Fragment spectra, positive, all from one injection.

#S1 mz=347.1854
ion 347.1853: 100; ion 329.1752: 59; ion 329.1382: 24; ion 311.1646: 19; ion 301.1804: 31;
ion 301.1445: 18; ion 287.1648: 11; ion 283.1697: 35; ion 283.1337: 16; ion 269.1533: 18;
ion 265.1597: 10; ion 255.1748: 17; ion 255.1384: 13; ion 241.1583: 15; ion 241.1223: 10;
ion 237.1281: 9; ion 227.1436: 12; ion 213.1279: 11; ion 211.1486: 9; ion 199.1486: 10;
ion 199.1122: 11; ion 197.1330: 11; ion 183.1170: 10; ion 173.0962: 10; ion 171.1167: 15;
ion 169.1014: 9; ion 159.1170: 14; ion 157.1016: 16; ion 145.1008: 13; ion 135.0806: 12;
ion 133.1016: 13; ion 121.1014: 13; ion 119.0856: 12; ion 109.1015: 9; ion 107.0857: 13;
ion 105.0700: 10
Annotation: Ion formula C20H27O5+; adduct and structure open. Retention 435 s.
Peaks:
  347.1853 = precursor
  329.1752 = C20H25O4+ loss of H2O
  311.1646 = C20H23O3+ loss of 2 H2O
  301.1804 = C19H25O3+ loss of CH2O2
  301.1445 = C18H21O4+ loss of C2H6O
  287.1648 = C18H23O3+ loss of C2H4O2
  283.1697 = C19H23O2+ loss of CH2O2 + H2O
  283.1337 = C18H19O3+ loss of C2H8O2
  269.1533 = C18H21O2+ loss of C2H6O3
  265.1597 = C19H21O+ loss of CH6O4
  255.1748 = C18H23O+ loss of C2H4O4
  255.1384 = C17H19O2+ loss of C3H8O3
  241.1583 = C17H21O+ loss of C3H6O4
  241.1223 = C16H17O2+ loss of C4H10O3
  237.1281 = C17H17O+ loss of C3H10O4
  227.1436 = C16H19O+ loss of C4H8O4
  213.1279 = C15H17O+ loss of C5H10O4
  211.1486 = C16H19+ loss of C4H8O5
  199.1486 = C15H19+ loss of C5H8O5
  199.1122 = C14H15O+ loss of C6H12O4
  197.1330 = C15H17+ loss of C5H10O5
  183.1170 = C14H15+ loss of C6H12O5
  173.0962 = C12H13O+ loss of C8H14O4
  171.1167 = C13H15+ loss of C7H12O5
  169.1014 = C13H13+ loss of C7H14O5
  159.1170 = C12H15+ loss of C8H12O5
  157.1016 = C12H13+ loss of C8H14O5
  145.1008 = C11H13+
  135.0806 = C9H11O+
  133.1016 = C10H13+
  121.1014 = C9H13+
  119.0856 = C9H11+
  109.1015 = C8H13+
  107.0857 = C8H11+
  105.0700 = C8H9+

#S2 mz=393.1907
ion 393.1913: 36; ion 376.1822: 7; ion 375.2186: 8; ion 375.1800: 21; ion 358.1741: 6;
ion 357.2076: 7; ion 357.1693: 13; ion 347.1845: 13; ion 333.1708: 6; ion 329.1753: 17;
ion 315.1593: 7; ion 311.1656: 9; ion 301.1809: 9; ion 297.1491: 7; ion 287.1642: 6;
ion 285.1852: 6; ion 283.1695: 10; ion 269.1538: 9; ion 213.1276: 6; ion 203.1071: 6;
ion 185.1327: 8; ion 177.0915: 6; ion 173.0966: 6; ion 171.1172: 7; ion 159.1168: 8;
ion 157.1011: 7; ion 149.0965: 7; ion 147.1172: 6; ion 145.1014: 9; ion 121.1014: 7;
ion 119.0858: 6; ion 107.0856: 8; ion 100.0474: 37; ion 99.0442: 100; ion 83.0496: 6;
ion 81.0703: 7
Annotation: Ion C21H29O7+, likely [M+H]+ of C21H28O7; structure open. Retention 438 s.
Peaks:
  393.1913 = precursor
  375.1800 = C21H27O6+ loss of H2O
  357.1693 = C21H25O5+ loss of 2 H2O
  347.1845 = C20H27O5+ loss of CH2O2
  333.1708 = C19H25O5+ loss of C2H4O2
  329.1753 = C20H25O4+ loss of CH2O2 + H2O
  315.1593 = C19H23O4+ loss of C2H6O3
  301.1809 = C19H25O3+ loss of C2H4O4
  297.1491 = C19H21O3+ loss of C2H8O4
  287.1642 = C18H23O3+ loss of C3H6O4
  285.1852 = C19H25O2+ loss of C2H4O5
  283.1695 = C19H23O2+ loss of C2H6O5
  269.1538 = C18H21O2+ loss of C3H8O5
  213.1276 = C15H17O+ loss of C6H12O6
  203.1071 = C13H15O2+ loss of C8H14O5
  185.1327 = C14H17+
  177.0915 = C11H13O2+
  173.0966 = C12H13O+
  171.1172 = C13H15+
  159.1168 = C12H15+
  157.1011 = C12H13+
  149.0965 = C10H13O+
  147.1172 = C11H15+
  145.1014 = C11H13+
  121.1014 = C9H13+
  119.0858 = C9H11+
  107.0856 = C8H11+
  99.0442 = C5H7O2+
  83.0496 = C5H7O+
  81.0703 = C6H9+

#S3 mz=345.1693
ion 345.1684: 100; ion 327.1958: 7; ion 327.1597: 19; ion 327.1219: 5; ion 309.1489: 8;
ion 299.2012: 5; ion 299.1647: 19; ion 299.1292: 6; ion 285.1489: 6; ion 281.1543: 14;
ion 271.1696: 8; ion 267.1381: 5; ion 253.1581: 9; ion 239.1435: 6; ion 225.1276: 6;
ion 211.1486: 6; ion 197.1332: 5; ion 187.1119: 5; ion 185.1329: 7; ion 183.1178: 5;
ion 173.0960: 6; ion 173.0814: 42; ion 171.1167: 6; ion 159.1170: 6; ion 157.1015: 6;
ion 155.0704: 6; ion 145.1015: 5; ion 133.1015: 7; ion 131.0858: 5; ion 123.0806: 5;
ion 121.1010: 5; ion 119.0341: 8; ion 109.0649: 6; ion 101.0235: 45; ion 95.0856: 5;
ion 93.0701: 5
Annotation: Ion formula C20H25O5+; adduct and structure open. Retention 439 s.
Peaks:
  345.1684 = precursor
  327.1597 = C20H23O4+ loss of H2O
  309.1489 = C20H21O3+ loss of 2 H2O
  299.1647 = C19H23O3+ loss of CH2O2
  285.1489 = C18H21O3+ loss of C2H4O2
  281.1543 = C19H21O2+ loss of CH2O2 + H2O
  271.1696 = C18H23O2+ loss of C2H2O3
  267.1381 = C18H19O2+ loss of C2H6O3
  253.1581 = C18H21O+ loss of C2H4O4
  239.1435 = C17H19O+ loss of C3H6O4
  225.1276 = C16H17O+ loss of C4H8O4
  211.1486 = C16H19+ loss of C4H6O5
  197.1332 = C15H17+ loss of C5H8O5
  187.1119 = C13H15O+ loss of C7H10O4
  185.1329 = C14H17+ loss of C6H8O5
  183.1178 = C14H15+ loss of C6H10O5
  173.0960 = C12H13O+ loss of C8H12O4
  173.0814 = C8H13O4+ loss of C12H12O
  171.1167 = C13H15+ loss of C7H10O5
  159.1170 = C12H15+ loss of C8H10O5
  157.1015 = C12H13+ loss of C8H12O5
  155.0704 = C8H11O3+ loss of C12H14O2
  145.1015 = C11H13+
  133.1015 = C10H13+
  131.0858 = C10H11+
  123.0806 = C8H11O+
  121.1010 = C9H13+
  119.0341 = C4H7O4+
  109.0649 = C7H9O+
  101.0235 = C4H5O3+
  95.0856 = C7H11+
  93.0701 = C7H9+

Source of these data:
Source given for the study: environmental samples
MS platform: Q Exactive
Study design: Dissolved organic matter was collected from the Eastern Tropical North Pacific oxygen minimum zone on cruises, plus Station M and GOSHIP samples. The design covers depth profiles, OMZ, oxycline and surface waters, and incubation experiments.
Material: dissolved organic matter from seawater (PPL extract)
Extract: solid phase extraction (PPL), methanol
Method: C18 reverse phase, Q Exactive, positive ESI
Data set: Lab ETNP 2017 and 2018
MassIVE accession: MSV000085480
